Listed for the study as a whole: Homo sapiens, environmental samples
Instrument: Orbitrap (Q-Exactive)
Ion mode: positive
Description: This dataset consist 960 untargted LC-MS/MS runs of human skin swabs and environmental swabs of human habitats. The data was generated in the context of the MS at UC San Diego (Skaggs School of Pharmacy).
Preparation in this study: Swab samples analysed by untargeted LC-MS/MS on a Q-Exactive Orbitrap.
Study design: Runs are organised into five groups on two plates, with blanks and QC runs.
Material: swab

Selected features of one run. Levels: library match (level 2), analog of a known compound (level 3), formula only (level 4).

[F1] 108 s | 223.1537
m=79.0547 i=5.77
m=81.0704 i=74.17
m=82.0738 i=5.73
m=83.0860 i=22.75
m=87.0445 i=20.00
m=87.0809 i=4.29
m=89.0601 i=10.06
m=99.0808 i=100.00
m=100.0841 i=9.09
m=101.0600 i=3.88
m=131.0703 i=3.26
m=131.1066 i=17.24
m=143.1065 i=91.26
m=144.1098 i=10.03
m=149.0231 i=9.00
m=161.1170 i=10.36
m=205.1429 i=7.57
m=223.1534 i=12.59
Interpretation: C10H23O5+; most likely C10H22O5 as [M+H]+. No structure assigned.
Peak assignments: 79.0547 C6H7+; 81.0704 C6H9+; 83.0860 C6H11+; 87.0445 C4H7O2+; 87.0809 C5H11O+; 89.0601 C4H9O2+; 99.0808 C6H11O+; 131.1066 C7H15O2+ loss of C3H8O3; 143.1065 C8H15O2+ loss of C2H8O3; 161.1170 C8H17O3+ loss of C2H6O2; 205.1429 C10H21O4+ loss of H2O; 223.1534 C10H23O5+ precursor

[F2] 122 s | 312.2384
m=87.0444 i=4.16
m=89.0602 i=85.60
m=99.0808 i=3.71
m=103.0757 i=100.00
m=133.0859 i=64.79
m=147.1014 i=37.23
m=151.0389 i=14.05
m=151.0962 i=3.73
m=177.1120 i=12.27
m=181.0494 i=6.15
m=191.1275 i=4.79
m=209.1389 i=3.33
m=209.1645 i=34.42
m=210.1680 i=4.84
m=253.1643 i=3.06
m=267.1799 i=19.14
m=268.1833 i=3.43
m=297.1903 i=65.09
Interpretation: C14H34NO6+; most likely C14H30O6 as [M+NH4]+. No structure assigned.
Peak assignments: 87.0444 C4H7O2+; 89.0602 C4H9O2+; 103.0757 C5H11O2+; 147.1014 C7H15O3+; 267.1799 C12H27O6+ loss of C2H7N

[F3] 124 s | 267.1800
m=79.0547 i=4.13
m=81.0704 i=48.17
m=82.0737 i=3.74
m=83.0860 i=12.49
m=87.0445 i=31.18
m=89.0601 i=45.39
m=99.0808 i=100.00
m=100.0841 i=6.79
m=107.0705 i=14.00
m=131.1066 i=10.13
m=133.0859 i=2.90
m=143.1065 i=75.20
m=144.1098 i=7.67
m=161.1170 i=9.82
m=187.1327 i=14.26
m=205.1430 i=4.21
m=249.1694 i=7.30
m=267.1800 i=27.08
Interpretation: The ion is C12H27O6+. Class: Organooxygen compounds. May be an in-source fragment of F2.
Peak assignments: 79.0547 C6H7+; 81.0704 C6H9+; 83.0860 C6H11+; 87.0445 C4H7O2+; 89.0601 C4H9O2+; 99.0808 C6H11O+; 107.0705 C4H11O3+; 131.1066 C7H15O2+; 143.1065 C8H15O2+; 161.1170 C8H17O3+; 187.1327 C10H19O3+ loss of C2H8O3; 205.1430 C10H21O4+ loss of C2H6O2; 249.1694 C12H25O5+ loss of H2O; 267.1800 C12H27O6+ precursor

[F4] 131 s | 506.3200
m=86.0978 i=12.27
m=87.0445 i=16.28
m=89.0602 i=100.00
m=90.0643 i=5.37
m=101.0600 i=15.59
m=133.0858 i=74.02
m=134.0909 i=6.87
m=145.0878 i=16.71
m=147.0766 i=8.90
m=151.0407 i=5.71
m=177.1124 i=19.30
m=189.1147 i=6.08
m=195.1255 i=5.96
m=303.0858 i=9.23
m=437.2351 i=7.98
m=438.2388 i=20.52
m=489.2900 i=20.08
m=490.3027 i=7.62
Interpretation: C21H48NO12+; most likely C21H44O12 as [M+NH4]+. No structure assigned.
Peak assignments: 87.0445 C4H7O2+; 89.0602 C4H9O2+; 101.0600 C5H9O2+; 177.1124 C8H17O4+; 489.2900 C21H45O12+ loss of NH3
Candidates for C21H44O12 [M+NH4]+, with the chance of each: OCCOCCOCCOCCOCCOCC(O)COCCOCCOCCOCCO (in silico), p=0.06; OCCOCCOCCOCCOCCOCCOCC(O)COCCOCCOCCO (in silico), p=0.06; something else, p=0.88

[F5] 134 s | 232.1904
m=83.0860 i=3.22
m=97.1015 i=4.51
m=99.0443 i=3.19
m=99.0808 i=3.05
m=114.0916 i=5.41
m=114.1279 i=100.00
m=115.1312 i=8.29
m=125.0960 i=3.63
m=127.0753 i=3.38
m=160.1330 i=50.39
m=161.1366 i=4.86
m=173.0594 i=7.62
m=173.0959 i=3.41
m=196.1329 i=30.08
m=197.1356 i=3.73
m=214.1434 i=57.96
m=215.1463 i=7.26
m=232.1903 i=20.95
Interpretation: C12H26NO3+; most likely C12H25NO3 as [M+H]+. No structure assigned. Class: Carboxylic acids and derivatives.
Peak assignments: 97.1015 C7H13+; 114.0916 C6H12NO+; 114.1279 C7H16N+; 160.1330 C8H18NO2+ loss of C4H8O; 232.1903 C12H26NO3+ precursor

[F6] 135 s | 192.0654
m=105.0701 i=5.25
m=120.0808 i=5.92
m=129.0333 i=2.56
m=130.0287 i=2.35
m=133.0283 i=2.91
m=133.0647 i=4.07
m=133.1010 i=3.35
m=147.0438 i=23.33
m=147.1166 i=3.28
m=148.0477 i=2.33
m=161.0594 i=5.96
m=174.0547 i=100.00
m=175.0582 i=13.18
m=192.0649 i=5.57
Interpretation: C10H10NO3+; most likely C10H9NO3 as [M+H]+. No structure assigned.
Peak assignments: 105.0701 C8H9+ loss of C2HNO3; 120.0808 C8H10N+ loss of C2O3; 133.0647 C9H9O+ loss of CHNO2; 147.0438 C9H7O2+ loss of CH3NO; 174.0547 C10H8NO2+ loss of H2O; 192.0649 C10H10NO3+ precursor
Candidates for C10H9NO3 [M+H]+, with the chance of each: 2-(2-hydroxyethyl)isoindole-1,3-dione, O=C1c2ccccc2C(=O)N1CCO, p=0.28; 3-(2-hydroxyethylimino)-2-benzofuran-1-one, O=C1OC(=NCCO)c2ccccc21, p=0.21; something else, p=0.51

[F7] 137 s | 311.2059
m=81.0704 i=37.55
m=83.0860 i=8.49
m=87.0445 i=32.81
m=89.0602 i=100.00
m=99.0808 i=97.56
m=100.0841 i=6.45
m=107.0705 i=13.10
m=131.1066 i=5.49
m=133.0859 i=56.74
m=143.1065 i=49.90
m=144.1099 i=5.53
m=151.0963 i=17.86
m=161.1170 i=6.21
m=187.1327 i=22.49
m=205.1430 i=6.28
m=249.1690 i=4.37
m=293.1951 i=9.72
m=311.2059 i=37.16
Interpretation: C14H31O7+; most likely C14H30O7 as [M+H]+. No structure assigned.
Peak assignments: 81.0704 C6H9+; 83.0860 C6H11+; 87.0445 C4H7O2+; 89.0602 C4H9O2+; 99.0808 C6H11O+; 107.0705 C4H11O3+; 131.1066 C7H15O2+; 143.1065 C8H15O2+; 151.0963 C6H15O4+; 161.1170 C8H17O3+; 205.1430 C10H21O4+; 249.1690 C12H25O5+ loss of C2H6O2; 293.1951 C14H29O6+ loss of H2O; 311.2059 C14H31O7+ precursor

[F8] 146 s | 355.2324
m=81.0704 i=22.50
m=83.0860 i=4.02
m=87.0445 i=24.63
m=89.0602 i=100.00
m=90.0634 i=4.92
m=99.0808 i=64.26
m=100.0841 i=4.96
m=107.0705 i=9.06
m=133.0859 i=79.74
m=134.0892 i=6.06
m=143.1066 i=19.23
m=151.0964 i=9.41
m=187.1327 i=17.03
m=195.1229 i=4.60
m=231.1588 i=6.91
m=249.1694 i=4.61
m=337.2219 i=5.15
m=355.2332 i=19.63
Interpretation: C16H35O8+; most likely C16H34O8 as [M+H]+. No structure assigned. Class: Organooxygen compounds.
Peak assignments: 81.0704 C6H9+; 83.0860 C6H11+; 87.0445 C4H7O2+; 89.0602 C4H9O2+; 99.0808 C6H11O+; 107.0705 C4H11O3+; 143.1066 C8H15O2+; 151.0964 C6H15O4+; 187.1327 C10H19O3+; 195.1229 C8H19O5+; 249.1694 C12H25O5+; 337.2219 C16H33O7+ loss of H2O; 355.2332 C16H35O8+ precursor
Candidates for C16H34O8 [M+H]+, with the chance of each: CCC(CO)(COCCOCCO)COCCOCCOCCO (in silico), p=0.15; something else, p=0.85

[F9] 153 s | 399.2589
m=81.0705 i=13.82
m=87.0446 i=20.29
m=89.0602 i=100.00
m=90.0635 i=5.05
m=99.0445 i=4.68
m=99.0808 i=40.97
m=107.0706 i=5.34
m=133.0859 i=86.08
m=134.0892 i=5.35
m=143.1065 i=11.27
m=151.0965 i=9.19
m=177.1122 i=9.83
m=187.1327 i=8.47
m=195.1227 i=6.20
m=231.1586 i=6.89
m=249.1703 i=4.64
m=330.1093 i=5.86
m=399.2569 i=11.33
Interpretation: C18H39O9+; most likely C18H38O9 as [M+H]+. No structure assigned. Class: Organooxygen compounds.
Peak assignments: 81.0705 C6H9+; 87.0446 C4H7O2+; 89.0602 C4H9O2+; 99.0445 C5H7O2+; 99.0808 C6H11O+; 107.0706 C4H11O3+; 143.1065 C8H15O2+; 151.0965 C6H15O4+; 177.1122 C8H17O4+; 187.1327 C10H19O3+; 195.1227 C8H19O5+; 249.1703 C12H25O5+; 399.2569 C18H39O9+ precursor
Candidates for C18H38O9 [M+H]+, with the chance of each: CCC(CO)(COCCOCCOCCO)COCCOCCOCCO (in silico), p=0.08; CCC(COCCOCCO)(COCCOCCO)COCCOCCO, p=0.05; something else, p=0.87

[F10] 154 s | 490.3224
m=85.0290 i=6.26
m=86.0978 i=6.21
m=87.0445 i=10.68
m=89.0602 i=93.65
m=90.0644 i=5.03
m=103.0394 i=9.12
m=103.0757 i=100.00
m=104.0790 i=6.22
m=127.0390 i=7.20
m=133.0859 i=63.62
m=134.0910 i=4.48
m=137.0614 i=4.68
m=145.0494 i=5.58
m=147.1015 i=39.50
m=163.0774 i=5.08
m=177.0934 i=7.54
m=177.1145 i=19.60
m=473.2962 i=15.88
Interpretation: The ion is C21H48NO11+. Class: Organooxygen compounds.
Peak assignments: 85.0290 C4H5O2+; 87.0445 C4H7O2+; 89.0602 C4H9O2+; 103.0394 C4H7O3+; 103.0757 C5H11O2+; 127.0390 C6H7O3+; 145.0494 C6H9O4+; 147.1015 C7H15O3+; 177.1145 C11H15NO+•; 473.2962 C21H45O11+ loss of NH3

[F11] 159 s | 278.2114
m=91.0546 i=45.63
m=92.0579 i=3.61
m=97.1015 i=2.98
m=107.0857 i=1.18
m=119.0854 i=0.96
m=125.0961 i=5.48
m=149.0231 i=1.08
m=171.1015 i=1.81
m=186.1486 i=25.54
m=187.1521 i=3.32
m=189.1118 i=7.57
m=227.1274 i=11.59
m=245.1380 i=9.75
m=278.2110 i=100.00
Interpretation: C17H28NO2+; most likely C17H28NO2 as [M]+. No structure assigned.
Peak assignments: 91.0546 C7H7+; 97.1015 C7H13+; 125.0961 C8H13O+; 186.1486 C10H20NO2+ loss of C7H8; 278.2110 C17H28NO2+ precursor
Candidates for C17H28NO2 [M]+, with the chance of each: C[N+](C)(CCCCCCCC(=O)O)Cc1ccccc1 (in silico), p=0.20; something else, p=0.80

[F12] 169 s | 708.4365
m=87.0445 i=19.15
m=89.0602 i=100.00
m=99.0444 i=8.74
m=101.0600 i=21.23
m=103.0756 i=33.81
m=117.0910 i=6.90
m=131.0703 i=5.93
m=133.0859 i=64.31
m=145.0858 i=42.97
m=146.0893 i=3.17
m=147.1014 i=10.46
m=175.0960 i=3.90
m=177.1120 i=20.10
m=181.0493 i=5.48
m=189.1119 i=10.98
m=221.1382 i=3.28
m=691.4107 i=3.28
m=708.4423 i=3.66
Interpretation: C31H66NO16+; most likely C31H62O16 as [M+NH4]+. No structure assigned.
Peak assignments: 87.0445 C4H7O2+; 89.0602 C4H9O2+; 99.0444 C5H7O2+; 101.0600 C5H9O2+; 103.0756 C5H11O2+; 117.0910 C6H13O2+; 131.0703 C6H11O3+; 145.0858 C7H13O3+; 147.1014 C7H15O3+; 177.1120 C8H17O4+; 181.0493 C9H9O4+; 189.1119 C9H17O4+; 708.4423 C31H66NO16+ precursor
Candidates for C31H62O16 [M+NH4]+, with the chance of each: OCCOCCOCCOCCOCCOCCOCCOCCOCCOCCOCCOCCOCCOCCOCC1CO1, p=0.11; CCOC(=O)CCOCCOCCOCCOCCOCCOCCOCCOCCOCCOCCOCCOCCOCCO (in silico), p=0.07; something else, p=0.82

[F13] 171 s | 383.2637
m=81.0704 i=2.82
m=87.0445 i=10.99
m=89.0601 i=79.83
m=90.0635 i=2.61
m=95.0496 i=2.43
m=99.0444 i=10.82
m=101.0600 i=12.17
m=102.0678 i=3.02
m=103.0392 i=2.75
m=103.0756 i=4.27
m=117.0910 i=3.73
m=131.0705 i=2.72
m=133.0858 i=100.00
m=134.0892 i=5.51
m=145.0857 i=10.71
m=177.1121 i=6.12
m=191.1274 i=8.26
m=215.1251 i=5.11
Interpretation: C18H39O8+; most likely C18H38O8 as [M+H]+. No structure assigned. Class: Organooxygen compounds.
Peak assignments: 87.0445 C4H7O2+; 89.0601 C4H9O2+; 99.0444 C5H7O2+; 101.0600 C5H9O2+; 103.0756 C5H11O2+; 145.0857 C7H13O3+; 177.1121 C8H17O4+; 191.1274 C9H19O4+

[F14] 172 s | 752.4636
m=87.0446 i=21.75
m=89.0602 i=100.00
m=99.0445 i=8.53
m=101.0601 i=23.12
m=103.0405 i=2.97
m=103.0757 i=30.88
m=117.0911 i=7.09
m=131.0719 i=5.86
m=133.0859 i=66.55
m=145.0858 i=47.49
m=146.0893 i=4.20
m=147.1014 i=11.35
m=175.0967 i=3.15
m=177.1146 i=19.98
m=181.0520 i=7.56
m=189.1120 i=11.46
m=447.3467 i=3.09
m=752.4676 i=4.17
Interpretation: C33H70NO17+; most likely C33H66O17 as [M+NH4]+. No structure assigned.
Peak assignments: 87.0446 C4H7O2+; 89.0602 C4H9O2+; 99.0445 C5H7O2+; 101.0601 C5H9O2+; 103.0757 C5H11O2+; 117.0911 C6H13O2+; 145.0858 C7H13O3+; 147.1014 C7H15O3+; 177.1146 C11H15NO+•; 189.1120 C9H17O4+; 752.4676 C33H70NO17+ precursor
Candidates for C33H66O17 [M+NH4]+, with the chance of each: OCCOCCOCCOCCOCCOCCOCCOCCOCCOCCOCCOCCOCCOCCOCCOCC1CO1, p=0.09; CCOC(=O)CCOCCOCCOCCOCCOCCOCCOCCOCCOCCOCCOCCOCCOCCOCCO (in silico), p=0.05; something else, p=0.86

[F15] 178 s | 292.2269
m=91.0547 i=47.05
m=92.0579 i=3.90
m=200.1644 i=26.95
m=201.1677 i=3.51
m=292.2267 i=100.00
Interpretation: C18H30NO2+; most likely C18H30NO2 as [M]+. No structure assigned. Class: Benzene and substituted derivatives.
Peak assignments: 91.0547 C7H7+; 200.1644 C11H22NO2+ loss of C7H8; 292.2267 C18H30NO2+ precursor
Candidates for C18H30NO2 [M]+, with the chance of each: C[N+](C)(CCCCCCCCC(=O)O)Cc1ccccc1 (in silico), p=0.21; something else, p=0.79

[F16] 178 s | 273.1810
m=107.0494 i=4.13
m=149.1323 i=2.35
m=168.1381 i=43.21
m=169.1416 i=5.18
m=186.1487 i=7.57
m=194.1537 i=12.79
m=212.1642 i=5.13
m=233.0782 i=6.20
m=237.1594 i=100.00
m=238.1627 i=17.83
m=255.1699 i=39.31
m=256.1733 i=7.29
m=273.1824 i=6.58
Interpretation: Tentative composition C13H25N2O4+.
Peak assignments: 107.0494 C7H7O+; 168.1381 C10H18NO+; 186.1487 C10H20NO2+ loss of C3H5NO2; 194.1537 C12H20NO+ loss of CH5NO3; 212.1642 C12H22NO2+ loss of CH3NO2; 237.1594 C13H21N2O2+ loss of 2 H2O; 255.1699 C13H23N2O3+ loss of H2O; 273.1824 C13H25N2O4+ precursor

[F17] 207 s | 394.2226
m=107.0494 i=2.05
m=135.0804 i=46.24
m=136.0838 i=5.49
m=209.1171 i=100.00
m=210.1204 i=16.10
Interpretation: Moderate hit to Bisphenol A bis(2,3-dihydroxypropyl) ether, CC(C)(c1ccc(OCC(O)CO)cc1)c1ccc(OCC(O)CO)cc1; C21H28O6 as [M+NH4]+. The formula is firmer than the structure.
Peak assignments: 107.0494 C7H7O+; 135.0804 C9H11O+; 209.1171 C12H17O3+

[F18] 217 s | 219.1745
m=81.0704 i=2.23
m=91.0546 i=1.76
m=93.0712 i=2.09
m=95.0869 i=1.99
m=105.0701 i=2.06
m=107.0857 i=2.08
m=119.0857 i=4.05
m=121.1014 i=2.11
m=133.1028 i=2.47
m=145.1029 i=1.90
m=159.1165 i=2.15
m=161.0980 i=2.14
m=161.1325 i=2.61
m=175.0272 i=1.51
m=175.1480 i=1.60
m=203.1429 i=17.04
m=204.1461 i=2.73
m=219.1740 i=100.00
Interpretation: The ion is C15H23O+.
Peak assignments: 81.0704 C6H9+; 91.0546 C7H7+; 105.0701 C8H9+; 107.0857 C8H11+; 119.0857 C9H11+; 121.1014 C9H13+ loss of C6H10O; 159.1165 C12H15+ loss of C3H8O; 161.1325 C12H17+ loss of C3H6O; 175.1480 C13H19+ loss of C2H4O; 203.1429 C14H19O+ loss of CH4; 219.1740 C15H23O+ precursor

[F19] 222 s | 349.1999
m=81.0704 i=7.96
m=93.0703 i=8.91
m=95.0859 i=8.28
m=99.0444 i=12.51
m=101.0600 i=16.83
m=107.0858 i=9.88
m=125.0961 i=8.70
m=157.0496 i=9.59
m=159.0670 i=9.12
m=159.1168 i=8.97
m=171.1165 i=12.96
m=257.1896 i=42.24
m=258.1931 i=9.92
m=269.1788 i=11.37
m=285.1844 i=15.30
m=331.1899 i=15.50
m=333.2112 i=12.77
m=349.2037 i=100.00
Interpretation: The ion is C20H29O5+.
Peak assignments: 81.0704 C6H9+; 93.0703 C7H9+; 95.0859 C7H11+; 99.0444 C5H7O2+; 101.0600 C5H9O2+; 107.0858 C8H11+; 125.0961 C8H13O+; 157.0496 C7H9O4+; 159.1168 C12H15+; 171.1165 C13H15+; 257.1896 C18H25O+ loss of C2H4O4; 285.1844 C19H25O2+ loss of CH2O2 + H2O; 331.1899 C20H27O4+ loss of H2O; 349.2037 C20H29O5+ precursor

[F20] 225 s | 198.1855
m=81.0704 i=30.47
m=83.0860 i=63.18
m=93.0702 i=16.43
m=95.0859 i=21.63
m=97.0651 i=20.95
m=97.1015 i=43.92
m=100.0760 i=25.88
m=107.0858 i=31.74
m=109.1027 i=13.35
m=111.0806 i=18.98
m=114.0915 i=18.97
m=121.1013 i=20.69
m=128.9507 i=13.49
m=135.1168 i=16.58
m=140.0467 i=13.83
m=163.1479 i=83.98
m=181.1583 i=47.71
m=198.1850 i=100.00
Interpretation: Level 3: related to the [M+H-H2O]+ ion of 3-hydroxylauric acid, CCCCCCCCCC(O)CC(=O)O, with +HN -O (-0.9840 Da). (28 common, 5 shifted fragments) That gives C12H24NO+. Suggests O replaced by NH (such as acid to amide). The formula is firmer than the structure.
Peak assignments: 81.0704 C6H9+; 83.0860 C6H11+; 93.0702 C7H9+; 95.0859 C7H11+; 97.0651 C6H9O+; 97.1015 C7H13+; 100.0760 C5H10NO+ loss of C7H14; 107.0858 C8H11+ loss of C4H13NO; 111.0806 C7H11O+ loss of C5H13N; 114.0915 C6H12NO+ loss of C6H12; 121.1013 C9H13+ loss of C3H11NO; 135.1168 C10H15+ loss of C2H9NO; 163.1479 C12H19+ loss of H2O + NH3; 181.1583 C12H21O+ loss of NH3; 198.1850 C12H24NO+ precursor

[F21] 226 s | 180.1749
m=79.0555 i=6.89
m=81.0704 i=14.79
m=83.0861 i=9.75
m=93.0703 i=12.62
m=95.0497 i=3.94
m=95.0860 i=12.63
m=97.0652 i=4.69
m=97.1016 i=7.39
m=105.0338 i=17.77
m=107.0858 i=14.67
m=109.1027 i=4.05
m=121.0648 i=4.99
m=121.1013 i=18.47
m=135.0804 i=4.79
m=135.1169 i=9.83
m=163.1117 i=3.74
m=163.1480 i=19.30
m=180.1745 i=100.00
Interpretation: The ion is C12H22N+. Possibly formed in the source.
Peak assignments: 81.0704 C6H9+ loss of C6H13N; 83.0861 C6H11+ loss of C6H11N; 93.0703 C7H9+ loss of C5H13N; 95.0860 C7H11+ loss of C5H11N; 97.1016 C7H13+ loss of C5H9N; 107.0858 C8H11+ loss of C4H11N; 121.1013 C9H13+ loss of C3H9N; 135.1169 C10H15+ loss of C2H7N; 163.1480 C12H19+ loss of NH3; 180.1745 C12H22N+ precursor

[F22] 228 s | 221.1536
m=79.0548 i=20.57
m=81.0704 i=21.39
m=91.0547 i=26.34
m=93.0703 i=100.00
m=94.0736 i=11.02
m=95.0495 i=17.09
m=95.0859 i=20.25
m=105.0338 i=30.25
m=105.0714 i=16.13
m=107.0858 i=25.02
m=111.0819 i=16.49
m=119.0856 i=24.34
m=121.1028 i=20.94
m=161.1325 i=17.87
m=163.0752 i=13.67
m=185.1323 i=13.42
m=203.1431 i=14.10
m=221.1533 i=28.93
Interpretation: The ion is C14H21O2+.
Peak assignments: 79.0548 C6H7+; 81.0704 C6H9+; 91.0547 C7H7+; 93.0703 C7H9+; 95.0495 C6H7O+; 95.0859 C7H11+; 105.0338 C7H5O+; 107.0858 C8H11+; 119.0856 C9H11+; 161.1325 C12H17+ loss of C2H4O2; 163.0752 C10H11O2+ loss of C4H10; 185.1323 C14H17+ loss of 2 H2O; 203.1431 C14H19O+ loss of H2O; 221.1533 C14H21O2+ precursor

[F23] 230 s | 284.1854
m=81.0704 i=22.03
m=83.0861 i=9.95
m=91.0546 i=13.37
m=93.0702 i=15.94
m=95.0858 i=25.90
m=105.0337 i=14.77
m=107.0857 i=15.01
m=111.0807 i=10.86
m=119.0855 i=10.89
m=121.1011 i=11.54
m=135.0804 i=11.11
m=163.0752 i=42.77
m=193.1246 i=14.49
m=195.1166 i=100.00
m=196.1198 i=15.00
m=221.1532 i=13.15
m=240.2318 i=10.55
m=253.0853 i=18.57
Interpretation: C15H26NO4+; most likely C15H22O4 as [M+NH4]+. No structure assigned.
Peak assignments: 81.0704 C6H9+; 83.0861 C6H11+; 91.0546 C7H7+; 93.0702 C7H9+; 95.0858 C7H11+; 105.0337 C7H5O+; 107.0857 C8H11+; 111.0807 C7H11O+; 119.0855 C9H11+; 121.1011 C9H13+; 135.0804 C9H11O+; 195.1166 C15H15+ loss of H11NO4; 221.1532 C14H21O2+ loss of CH5NO2

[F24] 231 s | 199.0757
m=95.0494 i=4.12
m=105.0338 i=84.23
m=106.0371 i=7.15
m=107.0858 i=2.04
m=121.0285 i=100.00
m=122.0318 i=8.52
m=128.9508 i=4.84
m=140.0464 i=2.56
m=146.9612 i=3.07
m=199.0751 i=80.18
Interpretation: C13H11O2+; most likely C13H10O2 as [M+H]+. No structure assigned. Class: Benzene and substituted derivatives.
Peak assignments: 95.0494 C6H7O+; 105.0338 C7H5O+ loss of C6H6O; 121.0285 C7H5O2+ loss of C6H6; 199.0751 C13H11O2+ precursor
Candidates for C13H10O2 [M+H]+, with the chance of each: 4-Hydroxybenzophenone, O=C(c1ccccc1)c1ccc(O)cc1, p=0.19; 2-Hydroxybenzophenone, O=C(c1ccccc1)c1ccccc1O, p=0.11; (3-hydroxyphenyl)-phenylmethanone, O=C(c1ccccc1)c1cccc(O)c1, p=0.04; something else, p=0.66

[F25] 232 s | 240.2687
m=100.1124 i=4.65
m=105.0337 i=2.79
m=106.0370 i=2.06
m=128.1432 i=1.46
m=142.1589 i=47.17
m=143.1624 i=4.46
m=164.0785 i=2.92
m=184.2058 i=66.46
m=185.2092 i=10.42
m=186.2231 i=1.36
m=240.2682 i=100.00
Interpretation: C16H34N+; most likely C16H34N as [M]+. No structure assigned. Class: Organonitrogen compounds.
Peak assignments: 100.1124 C6H14N+; 142.1589 C9H20N+ loss of C7H14; 184.2058 C12H26N+ loss of C4H8; 240.2682 C16H34N+ precursor
Candidates for C16H34N [M]+, with the chance of each: [(E)-but-2-enyl]-tributylazanium, CC=CC[N+](CCCC)(CCCC)CCCC, p=0.28; tributyl(2-methylprop-2-enyl)azanium, C=C(C)C[N+](CCCC)(CCCC)CCCC, p=0.16; something else, p=0.56

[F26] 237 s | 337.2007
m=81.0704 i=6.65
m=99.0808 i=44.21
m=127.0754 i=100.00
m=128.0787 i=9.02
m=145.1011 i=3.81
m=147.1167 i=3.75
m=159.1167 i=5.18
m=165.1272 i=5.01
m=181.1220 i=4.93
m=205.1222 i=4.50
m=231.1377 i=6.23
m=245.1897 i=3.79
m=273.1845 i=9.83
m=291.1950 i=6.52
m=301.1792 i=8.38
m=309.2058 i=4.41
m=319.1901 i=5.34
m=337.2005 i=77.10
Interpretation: Tentative composition C19H29O5+.
Peak assignments: 81.0704 C6H9+; 99.0808 C6H11O+; 127.0754 C7H11O2+; 159.1167 C12H15+; 165.1272 C11H17O+; 181.1220 C11H17O2+; 205.1222 C13H17O2+; 231.1377 C15H19O2+; 273.1845 C18H25O2+ loss of CH2O2 + H2O; 291.1950 C18H27O3+ loss of CH2O2; 301.1792 C19H25O3+ loss of 2 H2O; 309.2058 C18H29O4+ loss of CO; 319.1901 C19H27O4+ loss of H2O; 337.2005 C19H29O5+ precursor

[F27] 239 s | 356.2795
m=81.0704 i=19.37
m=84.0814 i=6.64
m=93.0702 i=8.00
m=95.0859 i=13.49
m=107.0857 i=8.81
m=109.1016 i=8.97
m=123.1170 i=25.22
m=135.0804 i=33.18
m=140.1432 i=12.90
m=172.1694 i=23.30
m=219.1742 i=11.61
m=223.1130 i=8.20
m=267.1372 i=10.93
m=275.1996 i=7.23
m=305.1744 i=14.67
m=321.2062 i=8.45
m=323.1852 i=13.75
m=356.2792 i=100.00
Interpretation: The ion is C20H38NO4+.
Peak assignments: 81.0704 C6H9+; 93.0702 C7H9+; 95.0859 C7H11+; 107.0857 C8H11+; 109.1016 C8H13+; 123.1170 C9H15+; 135.0804 C9H11O+; 172.1694 C10H22NO+; 275.1996 C18H27O2+ loss of C2H11NO2; 356.2792 C20H38NO4+ precursor

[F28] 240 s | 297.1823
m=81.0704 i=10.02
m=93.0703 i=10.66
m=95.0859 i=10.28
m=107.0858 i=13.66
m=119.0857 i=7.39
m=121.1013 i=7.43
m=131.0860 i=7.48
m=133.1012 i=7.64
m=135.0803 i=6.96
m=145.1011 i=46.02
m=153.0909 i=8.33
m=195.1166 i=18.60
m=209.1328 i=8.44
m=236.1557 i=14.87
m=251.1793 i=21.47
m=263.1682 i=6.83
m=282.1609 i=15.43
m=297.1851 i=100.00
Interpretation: The ion is C20H25O2+. Class: Prenol lipids.
Peak assignments: 81.0704 C6H9+; 93.0703 C7H9+; 95.0859 C7H11+; 107.0858 C8H11+; 119.0857 C9H11+; 121.1013 C9H13+; 131.0860 C10H11+; 135.0803 C9H11O+; 145.1011 C11H13+; 153.0909 C9H13O2+; 195.1166 C15H15+; 209.1328 C16H17+ loss of C4H8O2; 236.1557 C18H20+•; 251.1793 C19H23+ loss of CH2O2; 282.1609 C19H22O2+•; 297.1851 C20H25O2+ precursor

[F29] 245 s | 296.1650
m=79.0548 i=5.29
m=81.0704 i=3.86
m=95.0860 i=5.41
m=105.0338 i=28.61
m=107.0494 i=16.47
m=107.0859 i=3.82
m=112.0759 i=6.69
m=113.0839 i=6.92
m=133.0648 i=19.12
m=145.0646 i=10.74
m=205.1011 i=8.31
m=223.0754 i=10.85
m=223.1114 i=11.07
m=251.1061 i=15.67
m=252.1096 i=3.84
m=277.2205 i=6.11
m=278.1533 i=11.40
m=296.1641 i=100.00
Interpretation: The ion is C19H22NO2+.
Peak assignments: 79.0548 C6H7+; 81.0704 C6H9+; 95.0860 C7H11+; 105.0338 C7H5O+; 107.0494 C7H7O+; 107.0859 C8H11+; 112.0759 C6H10NO+; 133.0648 C9H9O+; 145.0646 C10H9O+; 205.1011 C16H13+ loss of C3H9NO2; 223.0754 C15H11O2+ loss of C4H11N; 223.1114 C16H15O+ loss of C3H7NO; 251.1061 C17H15O2+ loss of C2H7N; 278.1533 C19H20NO+ loss of H2O; 296.1641 C19H22NO2+ precursor
